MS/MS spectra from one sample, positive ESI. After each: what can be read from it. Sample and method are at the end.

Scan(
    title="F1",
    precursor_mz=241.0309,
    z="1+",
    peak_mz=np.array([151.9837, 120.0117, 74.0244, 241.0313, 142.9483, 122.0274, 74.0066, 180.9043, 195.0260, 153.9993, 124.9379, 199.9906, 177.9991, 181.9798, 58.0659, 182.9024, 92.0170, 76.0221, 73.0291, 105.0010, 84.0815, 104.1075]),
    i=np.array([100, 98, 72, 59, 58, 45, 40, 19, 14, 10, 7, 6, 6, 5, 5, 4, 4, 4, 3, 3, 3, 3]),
    ann=["C3H6NO2S2+ loss of C3H7NO2", "C3H6NO2S+", "C2H4NO2+", "precursor", "", "C3H8NO2S+", "C2H4NS+", "", "C5H11N2O2S2+ loss of CH2O2", "C3H8NO2S2+ loss of C3H5NO2", "", "", "C5H8NO2S2+ loss of CH5NO2", "", "", "", "C2H6NOS+", "C2H6NS+", "C3H5O2+", "C3H5O2S+", "", ""]
)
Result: C6H12N2O4S2, seen as [M+H]+. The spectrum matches Cystine, NC(CSSCC(N)C(=O)O)C(=O)O (MSI level 2). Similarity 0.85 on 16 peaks. RT 0.4 min.

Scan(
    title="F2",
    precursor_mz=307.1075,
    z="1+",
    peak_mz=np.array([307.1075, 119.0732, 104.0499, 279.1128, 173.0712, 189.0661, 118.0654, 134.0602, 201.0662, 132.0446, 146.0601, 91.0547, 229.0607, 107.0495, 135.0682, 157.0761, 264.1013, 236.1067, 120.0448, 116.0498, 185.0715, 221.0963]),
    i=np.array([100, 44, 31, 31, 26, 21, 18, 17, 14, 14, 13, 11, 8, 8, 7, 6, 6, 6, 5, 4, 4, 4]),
    ann=["precursor", "C8H9N+•", "C7H6N+", "C17H15N2O2+ loss of CO", "C10H9N2O+", "C10H9N2O2+", "C8H8N+", "C8H8NO+", "C11H9N2O2+", "C8H6NO+", "C9H8NO+", "C7H7+", "C12H9N2O3+ loss of C6H6", "C7H7O+", "C8H9NO+•", "C10H9N2+", "", "", "C7H6NO+", "C8H6N+", "C11H9N2O+", "C16H13O+ loss of C2H2N2O2"]
)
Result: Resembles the [M+H]+ spectrum of Piperafizine B (O=c1[nH]c(=Cc2ccccc2)c(=O)[nH]c1=Cc1ccccc1, m/z 291.1128); the precursor differs by +O. Ion C18H15N2O3+, neutral C18H14N2O3. Most simply an extra oxygen (hydroxylated or oxidized form), position undetermined. Treat the relationship as a lead only. RT 2.5 min.

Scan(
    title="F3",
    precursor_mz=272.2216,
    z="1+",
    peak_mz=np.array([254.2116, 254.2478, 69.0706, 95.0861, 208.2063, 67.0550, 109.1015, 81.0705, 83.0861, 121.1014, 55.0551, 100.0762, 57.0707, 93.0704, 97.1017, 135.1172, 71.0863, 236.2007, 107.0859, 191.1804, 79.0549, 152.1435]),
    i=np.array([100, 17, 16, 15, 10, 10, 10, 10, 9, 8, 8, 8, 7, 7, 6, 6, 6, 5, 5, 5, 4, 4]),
    ann=["C15H28NO2+ loss of H2O", "", "C5H9+", "C7H11+", "", "C5H7+", "C8H13+", "C6H9+", "C6H11+", "C9H13+", "C4H7+", "C5H10NO+", "C4H9+", "C7H9+", "C7H13+", "", "C5H11+", "C15H26NO+ loss of 2 H2O", "C8H11+", "", "C6H7+", ""]
)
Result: Level 3: related to the [M+H]+ ion of 2-hydroxypentadecanal oxime, CCCCCCCCCCCCCC(O)C=NO, with +O -H2 (+13.9793 Da). Likely C15H29NO3, observed as [M+H]+. The scaffold is a hypothesis. RT 2.7 min.

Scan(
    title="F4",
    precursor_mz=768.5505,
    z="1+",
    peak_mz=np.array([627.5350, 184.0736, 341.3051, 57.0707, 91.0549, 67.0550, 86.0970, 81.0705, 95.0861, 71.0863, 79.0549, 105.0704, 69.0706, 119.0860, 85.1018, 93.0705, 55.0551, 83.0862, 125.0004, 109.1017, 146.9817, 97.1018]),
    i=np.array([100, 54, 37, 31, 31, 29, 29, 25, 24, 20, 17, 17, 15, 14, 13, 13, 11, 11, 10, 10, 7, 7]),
    ann=["C41H71O4+", "C5H15NO4P+", "C21H41O3+", "C4H9+", "C7H7+", "C5H7+", "C5H12N+", "C6H9+", "C7H11+", "C5H11+", "C6H7+", "C8H9+", "C5H9+", "C9H11+", "C6H13+", "C7H9+", "C4H7+", "C6H11+", "C2H6O4P+", "C8H13+", "", "C7H13+"]
)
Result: The ion is C43H79NO8P+. (p = 0.99). RT 3.5 min.

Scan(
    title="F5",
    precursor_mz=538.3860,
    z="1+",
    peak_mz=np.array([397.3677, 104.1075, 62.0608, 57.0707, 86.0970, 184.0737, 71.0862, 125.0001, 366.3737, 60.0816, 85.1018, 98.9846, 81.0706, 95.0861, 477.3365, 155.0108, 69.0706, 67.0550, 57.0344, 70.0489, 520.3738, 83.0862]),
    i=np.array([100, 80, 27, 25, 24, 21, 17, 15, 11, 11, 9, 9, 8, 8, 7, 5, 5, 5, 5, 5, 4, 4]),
    ann=["C25H49O3+", "C5H14NO+", "C2H8NO+", "C4H9+", "C5H12N+", "C5H15NO4P+", "C5H11+", "C2H6O4P+", "C24H48NO+", "C3H10N+", "C6H13+", "H4O4P+", "C6H9+", "C7H11+", "C25H50O6P+ loss of C2H7NO", "C3H8O5P+", "C5H9+", "C5H7+", "C3H5O+", "", "", "C6H11+"]
)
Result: The ion is C27H57NO7P+. (p = 1.00). RT 3.3 min.

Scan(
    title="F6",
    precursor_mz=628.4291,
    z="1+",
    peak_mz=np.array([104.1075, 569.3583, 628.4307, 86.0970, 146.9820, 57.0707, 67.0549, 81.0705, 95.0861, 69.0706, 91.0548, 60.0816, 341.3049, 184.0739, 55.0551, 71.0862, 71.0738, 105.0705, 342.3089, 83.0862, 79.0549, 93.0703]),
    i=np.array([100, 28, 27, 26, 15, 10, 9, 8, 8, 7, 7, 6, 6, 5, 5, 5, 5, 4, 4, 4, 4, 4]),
    ann=["C5H14NO+", "C29H55NaO7P+ loss of C3H9N", "precursor", "C5H12N+", "C2H5NaO4P+", "C4H9+", "C5H7+", "C6H9+", "C7H11+", "C5H9+", "C7H7+", "C3H10N+", "C21H41O3+", "", "C4H7+", "C5H11+", "", "C8H9+", "", "C6H11+", "", ""]
)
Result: [M+Na]+ of LPC 24:1, C32H64NO7P. (p = 0.92). RT 3.3 min.

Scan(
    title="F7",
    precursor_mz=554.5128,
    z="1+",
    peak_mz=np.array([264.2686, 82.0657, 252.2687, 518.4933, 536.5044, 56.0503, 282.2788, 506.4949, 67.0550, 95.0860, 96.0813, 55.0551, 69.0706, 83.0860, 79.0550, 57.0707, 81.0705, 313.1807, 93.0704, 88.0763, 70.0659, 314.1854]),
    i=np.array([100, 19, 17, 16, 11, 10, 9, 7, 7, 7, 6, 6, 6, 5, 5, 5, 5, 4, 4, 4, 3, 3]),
    ann=["C18H34N+", "C5H8N+", "C17H34N+", "C34H64NO2+ loss of 2 H2O", "C34H66NO3+ loss of H2O", "C3H6N+", "", "C33H64NO2+ loss of CH4O2", "C5H7+", "C7H11+", "C6H10N+", "C4H7+", "C5H9+", "C6H11+", "C6H7+", "C4H9+", "C6H9+", "", "C7H9+", "C4H10NO+", "", ""]
)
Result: Likely formula C34H67NO4 ([M+H]+, ion C34H68NO4+). (p = 1.00). RT 3.9 min.

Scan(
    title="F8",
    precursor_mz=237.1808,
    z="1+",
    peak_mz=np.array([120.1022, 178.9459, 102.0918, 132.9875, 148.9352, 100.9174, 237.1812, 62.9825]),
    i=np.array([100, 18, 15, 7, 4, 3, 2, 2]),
    ann=["C5H14NO2+", "", "C5H12NO+", "", "", "", "precursor", ""]
)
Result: The ion is C10H25N2O4+. (p = 0.95). RT 0.3 min.

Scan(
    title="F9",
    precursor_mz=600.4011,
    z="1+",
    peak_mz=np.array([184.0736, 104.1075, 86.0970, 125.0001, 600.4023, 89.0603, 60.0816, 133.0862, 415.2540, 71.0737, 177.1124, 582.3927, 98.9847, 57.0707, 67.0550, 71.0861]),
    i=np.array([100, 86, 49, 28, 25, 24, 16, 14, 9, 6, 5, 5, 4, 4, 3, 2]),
    ann=["C5H15NO4P+", "C5H14NO+", "C5H12N+", "C2H6O4P+", "precursor", "", "C3H10N+", "", "", "", "", "C32H57NO6P+ loss of H2O", "H4O4P+", "C4H9+", "", ""]
)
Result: [M+H]+ of LPC 24:4, C32H58NO7P (rule-based lipid annotation). RT 3.1 min.

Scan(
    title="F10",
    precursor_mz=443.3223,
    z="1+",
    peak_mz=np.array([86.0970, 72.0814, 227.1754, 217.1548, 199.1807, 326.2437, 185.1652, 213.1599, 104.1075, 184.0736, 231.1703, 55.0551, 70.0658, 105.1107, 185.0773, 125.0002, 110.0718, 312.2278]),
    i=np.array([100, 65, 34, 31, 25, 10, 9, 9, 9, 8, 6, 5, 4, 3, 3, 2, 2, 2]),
    ann=["C5H12N+", "C4H10N+", "C12H23N2O2+", "C10H21N2O3+", "C11H23N2O+", "C17H32N3O3+", "C10H21N2O+", "C11H21N2O2+", "C5H14NO+", "", "C11H23N2O3+", "C4H7+", "", "", "", "", "", ""]
)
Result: Likely formula C22H42N4O5 ([M+H]+, ion C22H43N4O5+). Class: Polypeptides. (p = 0.98). RT 2.4 min.
Possible structures for C22H42N4O5 [M+H]+ (probability): CCC(C)C(N)C(=O)NC(C(=O)NC(C(=O)NC(C(=O)O)C(C)C)C(C)C)C(C)CC: 20% | CCC(C)C(NC(=O)C(N)CC(C)C)C(=O)NC(C(=O)NC(C(=O)O)C(C)C)C(C)C (in silico): 7% | CCC(C)C(N)C(=O)NC(CC(C)C)C(=O)NC(C(=O)NC(C(=O)O)C(C)C)C(C)C (in silico): 4% | something else: 69%

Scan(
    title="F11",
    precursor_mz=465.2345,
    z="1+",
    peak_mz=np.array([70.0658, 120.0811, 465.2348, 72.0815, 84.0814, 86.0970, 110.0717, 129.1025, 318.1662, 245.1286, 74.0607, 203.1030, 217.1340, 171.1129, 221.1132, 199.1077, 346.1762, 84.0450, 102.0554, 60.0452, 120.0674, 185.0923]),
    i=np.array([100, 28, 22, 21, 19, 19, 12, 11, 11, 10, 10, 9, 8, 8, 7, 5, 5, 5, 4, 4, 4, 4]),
    ann=["C4H8N+", "C8H10N+", "precursor", "C4H10N+", "C5H10N+", "C5H12N+", "C5H8N3+", "C6H13N2O+", "C13H24N3O6+", "C14H17N2O2+", "C3H8NO+", "C8H15N2O4+", "C13H17N2O+", "C8H15N2O2+", "C8H17N2O5+", "C9H15N2O3+", "C18H24N3O4+", "C4H6NO+", "C4H8NO2+", "", "", ""]
)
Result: Likely formula C22H32N4O7 ([M+H]+, ion C22H33N4O7+). (p = 0.99). RT 2.2 min.
Possible structures for C22H32N4O7 [M+H]+ (probability): CC(O)C(NC(=O)C(NC(=O)C1CCCN1C(=O)C(N)Cc1ccccc1)C(C)O)C(=O)O (in silico): 20% | something else: 80%

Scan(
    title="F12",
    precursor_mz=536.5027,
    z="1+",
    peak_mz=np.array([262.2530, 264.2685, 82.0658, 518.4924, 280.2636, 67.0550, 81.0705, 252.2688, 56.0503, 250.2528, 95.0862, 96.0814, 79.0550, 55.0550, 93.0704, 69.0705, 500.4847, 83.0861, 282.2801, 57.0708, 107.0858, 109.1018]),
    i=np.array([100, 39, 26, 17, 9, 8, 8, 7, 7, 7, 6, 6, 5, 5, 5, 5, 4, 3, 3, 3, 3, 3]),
    ann=["C18H32N+", "C18H34N+", "C5H8N+", "", "C18H34NO+", "C5H7+", "C6H9+", "C17H34N+", "C3H6N+", "C17H32N+", "C7H11+", "C6H10N+", "C6H7+", "C4H7+", "C7H9+", "C5H9+", "", "", "", "", "", ""]
)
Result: Lipid: Cer 34:2;O2 (C34H65NO3, [M+H]+). RT 3.9 min.

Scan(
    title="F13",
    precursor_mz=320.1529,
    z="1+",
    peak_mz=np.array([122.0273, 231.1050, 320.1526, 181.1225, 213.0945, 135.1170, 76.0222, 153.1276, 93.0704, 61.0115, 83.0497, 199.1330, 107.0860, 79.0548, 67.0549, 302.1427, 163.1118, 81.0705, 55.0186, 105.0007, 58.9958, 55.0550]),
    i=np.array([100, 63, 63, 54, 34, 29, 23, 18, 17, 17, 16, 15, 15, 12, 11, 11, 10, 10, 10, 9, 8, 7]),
    ann=["C3H8NO2S+", "C11H19O3S+ loss of C3H7NO2", "precursor", "C11H17O2+", "C11H17O2S+", "C10H15+", "C2H6NS+", "C10H17O+", "C7H9+", "C2H5S+", "C5H7O+", "C11H19O3+", "C8H11+", "C6H7+", "C5H7+", "C14H24NO4S+ loss of H2O", "C11H15O+", "C6H9+", "C3H3O+", "C3H5O2S+", "C2H3S+", "C4H7+"]
)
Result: Likely formula C14H25NO5S ([M+H]+, ion C14H26NO5S+). Class: Carboxylic acids and derivatives. (p = 0.98). RT 2.3 min.
Possible structures for C14H25NO5S [M+H]+ (probability): NC(CSC(CC=O)CCCCCCCC(=O)O)C(=O)O (in silico): 8% | NC(CSCCC(=O)CCCCCCCC(=O)O)C(=O)O (in silico): 5% | something else: 87%

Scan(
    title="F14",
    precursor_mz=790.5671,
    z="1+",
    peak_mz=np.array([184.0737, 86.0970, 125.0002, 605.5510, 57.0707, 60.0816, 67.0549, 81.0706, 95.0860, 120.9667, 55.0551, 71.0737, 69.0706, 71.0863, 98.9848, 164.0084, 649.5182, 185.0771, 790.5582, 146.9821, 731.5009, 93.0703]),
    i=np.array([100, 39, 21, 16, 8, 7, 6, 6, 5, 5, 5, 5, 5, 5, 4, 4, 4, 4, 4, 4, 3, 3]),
    ann=["C5H15NO4P+", "C5H12N+", "C2H6O4P+", "C39H73O4+", "C4H9+", "C3H10N+", "C5H7+", "C6H9+", "C7H11+", "", "C4H7+", "", "C5H9+", "C5H11+", "H4O4P+", "", "", "", "", "", "", ""]
)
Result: [M+H]+ of PC O-38:7, C46H80NO7P. (p = 0.92). RT 4.3 min.

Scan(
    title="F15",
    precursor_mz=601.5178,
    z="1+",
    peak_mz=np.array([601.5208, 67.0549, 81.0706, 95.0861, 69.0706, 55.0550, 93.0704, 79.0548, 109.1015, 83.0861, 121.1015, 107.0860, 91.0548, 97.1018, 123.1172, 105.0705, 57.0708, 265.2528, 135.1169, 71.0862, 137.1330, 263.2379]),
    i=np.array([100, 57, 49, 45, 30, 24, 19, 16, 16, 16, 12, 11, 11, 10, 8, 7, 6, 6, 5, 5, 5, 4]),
    ann=["precursor", "C5H7+", "C6H9+", "C7H11+", "C5H9+", "C4H7+", "C7H9+", "C6H7+", "C8H13+", "C6H11+", "C9H13+", "C8H11+", "C7H7+", "C7H13+", "C9H15+", "C8H9+", "C4H9+", "C18H33O+", "C10H15+", "C5H11+", "C10H17+", "C18H31O+"]
)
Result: The ion is C39H69O4+. Class: Glycerolipids. (p = 0.99). RT 4.6 min.

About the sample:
Sample origin: Mus musculus
MS platform: Q Exactive Plus
Method: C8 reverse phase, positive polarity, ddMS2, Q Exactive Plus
Health: influenza
Treatment: influenza A virus infection
Latitude and longitude as deposited: 35.19 N, 97.44 W
Material: lung tissue
Extract: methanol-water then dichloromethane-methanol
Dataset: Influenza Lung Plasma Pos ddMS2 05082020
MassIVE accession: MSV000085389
